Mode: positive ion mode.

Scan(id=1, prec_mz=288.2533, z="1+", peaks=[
    (288.253,3818,"C16H34NO3+ precursor"),
    (227.201,5805,"C14H27O2+ loss of C2H7NO"),
    (106.087,2320,"C4H12NO2+"),
    (88.076,9999,"C4H10NO+")
])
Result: Neutral formula C16H33NO3 ([M+H]+); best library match Lauryl diethanolamide, SMILES CCCCCCCCCCCC(=O)N(CCO)CCO. Branching and double-bond position are not determined by this spectrum. Class: Fatty Acyls. Retention 553 s.

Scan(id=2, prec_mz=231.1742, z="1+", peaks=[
    (231.175,9999,"C16H23O+ precursor"),
    (213.164,5004,"C16H21+ loss of H2O"),
    (213.128,4355),
    (203.106,978),
    (195.117,1066),
    (189.127,893,"C13H17O+ loss of C3H6"),
    (187.148,828,"C14H19+ loss of C2H4O"),
    (185.133,1985,"C14H17+ loss of C2H6O"),
    (171.117,3628,"C13H15+ loss of C3H8O"),
    (157.101,1903,"C12H13+ loss of C4H10O"),
    (147.117,2873,"C11H15+ loss of C5H8O"),
    (145.101,2119,"C11H13+ loss of C5H10O"),
    (143.086,1129,"C11H11+ loss of C5H12O"),
    (133.101,3020,"C10H13+ loss of C6H10O"),
    (131.086,1791,"C10H11+"),
    (121.101,1089,"C9H13+"),
    (119.086,1612,"C9H11+"),
    (117.070,840,"C9H9+"),
    (109.029,1145),
    (105.070,1938,"C8H9+"),
    (91.055,1330,"C7H7+"),
    (81.071,752,"C6H9+")
])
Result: The ion is C16H23O+. Estimated probability 1.00. Retention 559 s.

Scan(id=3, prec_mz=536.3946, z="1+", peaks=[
    (536.396,9999,"C31H54NO6+ precursor"),
    (518.384,7812,"C31H52NO5+ loss of H2O"),
    (500.373,1802),
    (462.358,1770),
    (444.348,2517,"C28H46NO3+ loss of C3H8O3"),
    (426.337,572),
    (324.253,814),
    (250.217,510,"C16H28NO+"),
    (159.117,563,"C12H15+"),
    (156.102,1340,"C8H14NO2+"),
    (147.117,593,"C11H15+"),
    (145.101,513,"C11H13+"),
    (133.101,752,"C10H13+"),
    (131.086,425,"C10H11+"),
    (121.101,1048,"C9H13+"),
    (119.086,926,"C9H11+"),
    (109.101,453,"C8H13+"),
    (107.086,661,"C8H11+"),
    (105.070,602,"C8H9+"),
    (95.086,1265,"C7H11+"),
    (93.070,652,"C7H9+"),
    (81.071,632,"C6H9+")
])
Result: The ion is C31H54NO6+. Estimated probability 1.00. Retention 560 s.

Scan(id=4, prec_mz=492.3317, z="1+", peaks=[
    (492.333,9999,"C28H46NO6+ precursor"),
    (474.322,1667,"C28H44NO5+ loss of H2O"),
    (433.223,548),
    (236.149,3711,"C10H22NO5+"),
    (184.074,950),
    (144.102,825,"C7H14NO2+"),
    (133.101,255,"C10H13+"),
    (131.085,257,"C10H11+"),
    (121.102,253,"C9H13+"),
    (119.086,356,"C9H11+"),
    (109.102,268,"C8H13+"),
    (107.086,317,"C8H11+"),
    (105.070,318,"C8H9+"),
    (104.107,1424),
    (100.113,426,"C6H14N+"),
    (95.086,335,"C7H11+"),
    (95.050,303,"C6H7O+"),
    (93.070,405,"C7H9+"),
    (91.055,521,"C7H7+"),
    (86.097,302),
    (81.071,345,"C6H9+"),
    (79.055,289,"C6H7+")
])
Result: Level 3: LDGTS 18:5 | C28H45NO6 | [M+H]+. Retention 581 s.

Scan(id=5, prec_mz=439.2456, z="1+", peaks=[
    (421.235,1006,"C20H38O7P+ loss of H2O"),
    (285.242,9999,"C17H33O3+"),
    (211.206,526,"C14H27O+"),
    (155.010,4787,"C3H8O5P+"),
    (137.000,429,"C3H6O4P+"),
    (109.102,800,"C8H13+"),
    (98.985,1506,"H4O4P+"),
    (95.086,1555,"C7H11+"),
    (85.102,767,"C6H13+"),
    (81.071,846,"C6H9+")
])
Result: The ion is C20H40O8P+. Class: Glycerophospholipids. Estimated probability 0.97. Retention 587 s.

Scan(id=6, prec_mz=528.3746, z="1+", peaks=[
    (349.295,9975,"C19H41O5+"),
    (243.232,594,"C15H31O2+"),
    (195.123,4587,"C8H19O5+"),
    (177.112,1135,"C8H17O4+"),
    (151.097,604,"C6H15O4+"),
    (133.086,4587,"C6H13O3+"),
    (107.071,539,"C4H11O3+"),
    (89.060,9999,"C4H9O2+"),
    (85.102,1496,"C6H13+")
])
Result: Likely formula C25H50O10 ([M+NH4]+, ion C25H54NO10+). Class: Organooxygen compounds. Estimated probability 0.99. Retention 591 s.
Structure candidates for C25H50O10 [M+NH4]+, most likely first: CCCCCCCCCCCOCCOCCOCCOCCOC1OC(CO)C(O)C(O)C1O (in silico): 0.10; not listed: 0.90

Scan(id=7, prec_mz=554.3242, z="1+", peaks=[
    (554.325,1015,"C29H49NO7P+ precursor"),
    (536.309,566),
    (184.074,9999,"C5H15NO4P+"),
    (125.000,1036,"C2H6O4P+"),
    (104.107,8437,"C5H14NO+"),
    (86.097,2180,"C5H12N+")
])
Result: lysophosphatidylcholine; LPC 21:6; C29H48NO7P; [M+H]+. Retention 591 s.

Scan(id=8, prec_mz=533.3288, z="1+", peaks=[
    (533.332,9999,"C25H50NaO10+ precursor"),
    (495.353,410),
    (371.277,1523,"C19H40NaO5+"),
    (171.118,390,"C13H15+"),
    (159.118,427,"C12H15+"),
    (149.097,384,"C10H13O+"),
    (147.081,389,"C10H11O+"),
    (145.101,535,"C11H13+"),
    (135.081,453,"C9H11O+"),
    (133.102,509,"C10H13+"),
    (131.086,408,"C10H11+"),
    (121.102,530,"C9H13+"),
    (119.086,544,"C9H11+"),
    (109.102,384,"C8H13+"),
    (109.066,403,"C7H9O+"),
    (107.086,565,"C8H11+"),
    (105.070,588,"C8H9+"),
    (95.086,542,"C7H11+"),
    (95.050,407,"C6H7O+"),
    (93.071,597,"C7H9+"),
    (81.071,562,"C6H9+"),
    (79.055,343,"C6H7+")
])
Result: Likely formula C25H50O10 ([M+Na]+, ion C25H50NaO10+). Another ion of the same compound would help confirm this. Estimated probability 0.92. Retention 592 s.

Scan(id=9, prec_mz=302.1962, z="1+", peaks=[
    (285.166,693),
    (267.159,5312),
    (253.143,9999,"C14H21O4+ loss of CH7NO"),
    (225.148,6249,"C13H21O3+ loss of C2H7NO2"),
    (211.133,5156,"C12H19O3+ loss of C3H9NO2"),
    (207.138,2153,"C13H19O2+ loss of C2H9NO3"),
    (197.153,2358,"C12H21O2+"),
    (179.143,2152,"C12H19O+"),
    (174.136,813),
    (169.086,4587,"C9H13O3+"),
    (167.107,6201,"C10H15O2+"),
    (165.127,707,"C11H17O+"),
    (151.075,1618,"C9H11O2+"),
    (141.091,1483,"C8H13O2+"),
    (139.075,972,"C8H11O2+"),
    (137.133,637,"C10H17+"),
    (123.081,670,"C8H11O+"),
    (119.086,617,"C9H11+"),
    (111.081,1593,"C7H11O+"),
    (109.065,1163,"C7H9O+"),
    (95.086,805,"C7H11+"),
    (81.070,720,"C6H9+")
])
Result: Likely formula C15H24O5 ([M+NH4]+, ion C15H28NO5+). Estimated probability 0.99. Retention 597 s.

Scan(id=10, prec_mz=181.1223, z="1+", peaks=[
    (181.122,9999,"C11H17O2+ precursor"),
    (163.112,960,"C11H15O+ loss of H2O"),
    (153.127,513,"C10H17O+ loss of CO"),
    (145.101,841,"C11H13+ loss of 2 H2O"),
    (139.076,163,"C8H11O2+ loss of C3H6"),
    (138.068,218),
    (135.117,1282,"C10H15+ loss of CH2O2"),
    (135.081,303,"C9H11O+ loss of C2H6O"),
    (125.060,3781,"C7H9O2+ loss of C4H8"),
    (121.101,267,"C9H13+ loss of C2H4O2"),
    (121.065,182,"C8H9O+ loss of C3H8O"),
    (111.081,497,"C7H11O+ loss of C4H6O"),
    (111.045,170,"C6H7O2+ loss of C5H10"),
    (109.101,180,"C8H13+ loss of C3H4O2"),
    (107.086,1007,"C8H11+ loss of C3H6O2"),
    (97.065,468,"C6H9O+ loss of C5H8O"),
    (95.086,787,"C7H11+ loss of C4H6O2"),
    (93.070,928,"C7H9+ loss of C4H8O2"),
    (91.055,193,"C7H7+ loss of C4H10O2"),
    (83.050,180,"C5H7O+ loss of C6H10O"),
    (81.070,219,"C6H9+"),
    (79.055,164,"C6H7+")
])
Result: Likely formula C11H16O2 ([M+H]+, ion C11H17O2+). Estimated probability 0.95. Retention 597 s.

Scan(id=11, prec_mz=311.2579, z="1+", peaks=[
    (311.258,9999,"C19H35O3+ precursor"),
    (243.138,281),
    (237.221,260,"C16H29O+ loss of C3H6O2"),
    (209.117,360),
    (149.133,341,"C11H17+"),
    (137.133,263,"C10H17+"),
    (135.117,891,"C10H15+"),
    (133.101,267,"C10H13+"),
    (123.117,426,"C9H15+"),
    (121.101,1378,"C9H13+"),
    (119.086,263,"C9H11+"),
    (111.117,264,"C8H15+"),
    (109.102,794,"C8H13+"),
    (107.086,881,"C8H11+"),
    (105.070,285,"C8H9+"),
    (97.102,1118,"C7H13+"),
    (97.065,290,"C6H9O+"),
    (95.086,1899,"C7H11+"),
    (93.070,1032,"C7H9+"),
    (83.086,1438,"C6H11+"),
    (81.071,1924,"C6H9+"),
    (79.055,563,"C6H7+")
])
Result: The ion is C19H35O3+. Estimated probability 1.00. Retention 600 s.

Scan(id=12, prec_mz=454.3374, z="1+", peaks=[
    (305.269,6825),
    (282.279,3088),
    (199.169,3093,"C12H23O2+"),
    (151.097,9999,"C6H15O4+"),
    (133.086,2697,"C6H13O3+"),
    (107.071,889,"C4H11O3+"),
    (89.060,9189,"C4H9O2+"),
    (85.102,1244,"C6H13+")
])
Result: Likely formula C22H44O8 ([M+NH4]+, ion C22H48NO8+). Estimated probability 0.97. Retention 603 s.

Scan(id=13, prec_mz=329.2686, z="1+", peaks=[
    (311.312,2109),
    (311.258,5971,"C19H35O3+ loss of H2O"),
    (268.264,1068),
    (237.221,6689,"C16H29O+ loss of C3H8O3"),
    (219.211,8114,"C16H27+"),
    (163.148,2009,"C12H19+"),
    (149.133,3762,"C11H17+"),
    (139.112,1041,"C9H15O+"),
    (137.133,2242,"C10H17+"),
    (135.117,8119,"C10H15+"),
    (123.117,3491,"C9H15+"),
    (121.101,9999,"C9H13+"),
    (111.081,1172,"C7H11O+"),
    (109.102,3332,"C8H13+"),
    (107.086,3889,"C8H11+"),
    (97.102,4055,"C7H13+"),
    (97.065,1931,"C6H9O+"),
    (95.086,6552,"C7H11+"),
    (93.070,3413,"C7H9+"),
    (83.086,4736,"C6H11+"),
    (81.071,8207,"C6H9+"),
    (79.055,2303,"C6H7+")
])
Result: The ion is C19H37O4+. Class: Glycerolipids. Estimated probability 1.00. Retention 612 s.

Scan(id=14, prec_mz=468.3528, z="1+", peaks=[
    (305.269,3591),
    (227.201,614,"C14H27O2+"),
    (184.073,408),
    (151.097,9999,"C6H15O4+"),
    (133.086,2267,"C6H13O3+"),
    (107.071,1203,"C4H11O3+"),
    (101.060,773,"C5H9O2+"),
    (97.029,446,"C5H5O2+"),
    (93.070,412,"C7H9+"),
    (89.060,8417,"C4H9O2+"),
    (87.045,2214,"C4H7O2+"),
    (85.102,893,"C6H13+")
])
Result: Likely formula C23H46O8 ([M+NH4]+, ion C23H50NO8+). Class: Organooxygen compounds. Estimated probability 0.95. Retention 619 s.

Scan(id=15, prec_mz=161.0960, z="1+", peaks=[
    (161.096,9999,"C11H13O+ precursor"),
    (146.073,855,"C10H10O+•"),
    (145.065,109,"C10H9O+ loss of CH4"),
    (143.086,124,"C11H11+ loss of H2O"),
    (133.101,2384,"C10H13+ loss of CO"),
    (133.065,311,"C9H9O+ loss of C2H4"),
    (131.086,396,"C10H11+ loss of CH2O"),
    (128.062,184),
    (121.065,338,"C8H9O+ loss of C3H4"),
    (118.078,105),
    (117.070,161,"C9H9+ loss of C2H4O"),
    (115.055,118,"C9H7+ loss of C2H6O"),
    (105.070,2597,"C8H9+ loss of C3H4O"),
    (93.070,239,"C7H9+ loss of C4H4O"),
    (91.055,558,"C7H7+ loss of C4H6O"),
    (79.055,115,"C6H7+ loss of C5H6O")
])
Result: The ion is C11H13O+. Estimated probability 1.00. Retention 621 s.
Structure candidates, most likely first: 2,8-dimethyl-3,4-dihydro-2H-chromen-4-ol, Cc1cccc2c1OC(C)CC2O as [M+H-H2O]+: 0.04; 2,6-dimethyl-2H-chromene, Cc1ccc2c(c1)C=CC(C)O2 as [M+H]+: 0.03; 2,7-dimethyl-2H-chromene, Cc1ccc2c(c1)OC(C)C=C2 as [M+H]+: 0.03; Cc1ccc2c(c1)C(O)C(C)CO2 as [M+H-H2O]+ (in silico): 0.03; not listed: 0.87

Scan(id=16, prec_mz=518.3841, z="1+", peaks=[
    (518.384,9999,"C31H52NO5+ precursor"),
    (500.373,946),
    (482.362,127),
    (444.347,1016),
    (426.336,1030),
    (408.326,128,"C25H44O4+•"),
    (250.216,168),
    (159.117,94,"C12H15+"),
    (156.102,135,"C8H14NO2+"),
    (149.132,102,"C11H17+"),
    (147.117,135,"C11H15+"),
    (133.101,125,"C10H13+"),
    (121.101,104,"C9H13+"),
    (119.086,106,"C9H11+"),
    (113.096,149,"C7H13O+"),
    (112.076,93,"C6H10NO+"),
    (107.086,138,"C8H11+"),
    (95.086,245,"C7H11+"),
    (93.070,117,"C7H9+"),
    (84.081,144,"C5H10N+"),
    (82.066,136,"C5H8N+"),
    (81.070,143,"C6H9+")
])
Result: The ion is C31H52NO5+. Estimated probability 1.00. Retention 626 s.

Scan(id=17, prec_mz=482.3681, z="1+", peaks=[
    (482.362,1634),
    (319.284,530),
    (311.258,434),
    (305.269,4951,"C17H37O4+"),
    (184.074,1399,"C9H12O4+•"),
    (151.097,8232,"C6H15O4+"),
    (133.086,2395,"C6H13O3+"),
    (125.000,561),
    (111.044,470,"C6H7O2+"),
    (107.071,538,"C4H11O3+"),
    (104.107,9999),
    (101.060,544,"C5H9O2+"),
    (99.045,495,"C5H7O2+"),
    (89.060,7372,"C4H9O2+"),
    (87.045,1300,"C4H7O2+"),
    (86.097,1135),
    (85.102,1063,"C6H13+"),
    (85.029,3918,"C4H5O2+"),
    (83.050,428,"C5H7O+")
])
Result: The ion is C24H52NO8+. Estimated probability 0.91. Retention 627 s.

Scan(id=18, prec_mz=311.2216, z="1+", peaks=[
    (297.206,3243,"C17H29O4+ loss of CH2"),
    (279.198,4418),
    (251.144,5176),
    (241.123,8408),
    (209.116,5397),
    (145.101,4492,"C11H13+"),
    (135.117,4193,"C10H15+"),
    (135.081,3393,"C9H11O+"),
    (133.101,4204,"C10H13+"),
    (131.086,3350,"C10H11+"),
    (123.117,3243,"C9H15+"),
    (121.102,7922,"C9H13+"),
    (119.086,5840,"C9H11+"),
    (111.117,3307,"C8H15+"),
    (109.102,6785,"C8H13+"),
    (107.086,4959,"C8H11+"),
    (105.070,3377,"C8H9+"),
    (97.102,8873,"C7H13+"),
    (95.086,7714,"C7H11+"),
    (93.070,3649,"C7H9+"),
    (83.086,9999,"C6H11+"),
    (81.070,7421,"C6H9+")
])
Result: The ion is C18H31O4+. Estimated probability 0.98. Retention 628 s.

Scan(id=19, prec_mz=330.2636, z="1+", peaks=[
    (312.253,1783),
    (270.188,994),
    (252.232,498,"C16H30NO+ loss of C2H6O3"),
    (246.152,850),
    (229.126,1889),
    (186.131,646),
    (169.105,4653),
    (149.132,420,"C11H17+"),
    (149.023,961),
    (135.117,962,"C10H15+"),
    (127.058,455),
    (121.101,404,"C9H13+"),
    (109.101,494,"C8H13+"),
    (91.055,1842,"C7H7+"),
    (90.055,9999,"C3H8NO2+")
])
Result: Likely formula C18H35NO4 ([M+H]+, ion C18H36NO4+). Class: Carboxylic acids and derivatives. Estimated probability 0.98. Retention 629 s.

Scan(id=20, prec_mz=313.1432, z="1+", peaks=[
    (149.023,4675,"C8H5O3+"),
    (95.086,567,"C7H11+"),
    (91.055,9999,"C7H7+")
])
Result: [M+H]+ of C19H20O4: Benzyl butyl phthalate, CCCCOC(=O)c1ccccc1C(=O)OCc1ccccc1, or an isomer much like it. Class: Benzene and substituted derivatives. Estimated probability 0.94. Retention 630 s.
Structure candidates for C19H20O4 [M+H]+, most likely first: Benzyl butyl phthalate, CCCCOC(=O)c1ccccc1C(=O)OCc1ccccc1: 0.94; not listed: 0.06

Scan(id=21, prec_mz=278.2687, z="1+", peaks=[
    (261.242,2043,"C15H33O3+ loss of NH3"),
    (107.071,9999,"C4H11O3+"),
    (89.060,8730),
    (85.102,2220,"C6H13+")
])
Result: Likely formula C15H32O3 ([M+NH4]+, ion C15H36NO3+). Class: Organooxygen compounds. Estimated probability 0.97. Retention 640 s.
Structure candidates for C15H32O3 [M+NH4]+, most likely first: 2-(2-undecoxyethoxy)ethanol, CCCCCCCCCCCOCCOCCO: 0.40; 2-[2-(9-methyldecoxy)ethoxy]ethanol, CC(C)CCCCCCCCOCCOCCO: 0.05; not listed: 0.55

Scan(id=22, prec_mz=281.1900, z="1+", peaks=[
    (281.191,9999,"C20H25O+ precursor"),
    (263.180,896,"C20H23+ loss of H2O"),
    (225.128,1437,"C16H17O+ loss of C4H8"),
    (207.117,1076,"C16H15+ loss of C4H10O"),
    (197.133,1478,"C15H17+ loss of C5H8O"),
    (171.117,3071,"C13H15+"),
    (161.096,1627,"C11H13O+"),
    (159.080,1570,"C11H11O+"),
    (157.101,1471,"C12H13+"),
    (156.094,1379,"C12H12+•"),
    (143.086,2345,"C11H11+"),
    (133.101,2392,"C10H13+"),
    (131.086,1176,"C10H11+"),
    (121.102,992,"C9H13+"),
    (119.086,2485,"C9H11+"),
    (109.102,964,"C8H13+"),
    (107.086,1169,"C8H11+"),
    (105.070,1957,"C8H9+"),
    (95.086,1163,"C7H11+"),
    (95.050,1031,"C6H7O+"),
    (93.070,989,"C7H9+"),
    (81.071,997,"C6H9+")
])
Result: The ion is C20H25O+. Estimated probability 1.00. Retention 647 s.

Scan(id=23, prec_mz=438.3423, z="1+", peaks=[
    (393.321,1091),
    (267.144,710,"C11H23O7+"),
    (239.149,2522,"C10H23O6+"),
    (177.112,521,"C8H17O4+"),
    (161.081,524,"C7H13O4+"),
    (133.086,3640,"C6H13O3+"),
    (117.055,9999,"C5H9O3+"),
    (103.076,634,"C5H11O2+"),
    (89.060,6064,"C4H9O2+"),
    (85.102,1950,"C6H13+")
])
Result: Likely formula C22H44O7 ([M+NH4]+, ion C22H48NO7+). Estimated probability 0.98. Retention 655 s.
Structure candidates for C22H44O7 [M+NH4]+, most likely first: CCCCCCCCCCCOCCOCCOCCOCCOCC(=O)OC (in silico): 0.17; not listed: 0.83

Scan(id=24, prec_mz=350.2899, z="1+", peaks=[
    (333.263,551),
    (305.268,2522),
    (179.091,1700,"C7H15O5+"),
    (161.081,805,"C7H13O4+"),
    (151.096,9999,"C6H15O4+"),
    (133.086,3213),
    (117.055,1233,"C5H9O3+"),
    (107.071,577,"C4H11O3+"),
    (89.060,9179),
    (85.102,3108,"C6H13+")
])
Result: Likely formula C18H36O5 ([M+NH4]+, ion C18H40NO5+). Estimated probability 0.98. Retention 658 s.
Structure candidates for C18H36O5 [M+NH4]+, most likely first: CCCCCCCCCCCOCCOCCOCCOC=O (in silico): 0.15; not listed: 0.85

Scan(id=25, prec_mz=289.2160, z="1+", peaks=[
    (289.216,8080,"C19H29O2+ precursor"),
    (257.190,4492,"C18H25O+ loss of CH4O"),
    (239.180,2597,"C18H23+ loss of CH6O2"),
    (229.195,2971,"C17H25+ loss of C2H4O2"),
    (215.179,9999,"C16H23+ loss of C3H6O2"),
    (213.164,2123),
    (173.133,2201,"C13H17+"),
    (159.117,2531,"C12H15+"),
    (147.117,1808,"C11H15+"),
    (145.101,2925,"C11H13+"),
    (135.117,1720,"C10H15+"),
    (133.101,3962,"C10H13+"),
    (131.086,2654,"C10H11+"),
    (121.102,2137,"C9H13+"),
    (119.086,2724,"C9H11+"),
    (117.055,3591),
    (105.070,2566,"C8H9+"),
    (103.039,2082),
    (95.086,1907,"C7H11+"),
    (93.070,2274,"C7H9+"),
    (81.070,2121,"C6H9+"),
    (79.055,1769,"C6H7+")
])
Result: The ion is C19H29O2+. Estimated probability 1.00. Retention 663 s.

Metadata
Source given for the study: environmental samples
Acquired on: Q Exactive
Preparation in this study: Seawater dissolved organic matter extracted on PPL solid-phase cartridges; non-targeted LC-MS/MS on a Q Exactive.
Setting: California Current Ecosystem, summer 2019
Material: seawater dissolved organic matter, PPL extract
Extract: PPL solid-phase extraction
Study: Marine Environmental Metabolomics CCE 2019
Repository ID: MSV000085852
